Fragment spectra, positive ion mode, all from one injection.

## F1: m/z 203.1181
tall (over 30%): 185.1075 [C12H13N2+ (H2O lost)], 203.1169 [C12H15N2O+ precursor]. medium (5 to 30%): 118.0655 [C8H8N+ (C4H7NO lost)].
Result: The ion is C12H15N2O+. RT 80 s.

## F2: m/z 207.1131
tall (over 30%): 179.1179 [C10H15N2O+ (CO lost)], 207.1129 [C11H15N2O2+ precursor]. medium (5 to 30%): 82.0657 [C5H8N+ (C6H7NO2 lost)], 151.1231 [C9H15N2+ (C2O2 lost)].
Result: The ion is C11H15N2O2+. RT 82 s.
Ranked candidates for C11H16N2O3 [M+H-H2O]+: 0.13 O=C(O)C1CCCN1C(=O)C1=NCCCC1 (in silico) | 0.87 something else

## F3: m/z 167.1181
tall (over 30%): 167.1181 [C9H15N2O+ precursor], 139.1231 [C8H15N2+ (CO lost)]. medium (5 to 30%): 137.1075 [C8H13N2+ (CH2O lost)], 149.1076 [C9H13N2+ (H2O lost)], 84.9603, 139.0869 [C7H11N2O+ (C2H4 lost)], 70.0658 [C4H8N+ (C5H7NO lost)], 84.0814 [C5H10N+ (C4H5NO lost)]. short (up to 5%): 68.0502 [C4H6N+ (C5H9NO lost)], 125.0711 [C6H9N2O+ (C3H6 lost)].
Result: The ion is C9H15N2O+. RT 83 s.

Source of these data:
Organism or sample type: Bacillus subtilis
Study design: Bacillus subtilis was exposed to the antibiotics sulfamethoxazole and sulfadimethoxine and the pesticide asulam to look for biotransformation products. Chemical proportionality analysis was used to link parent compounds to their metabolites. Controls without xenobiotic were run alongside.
Run details: treatment: sulfamethoxazole
Dataset: ChemProp2-Xenobiotic Metabolism
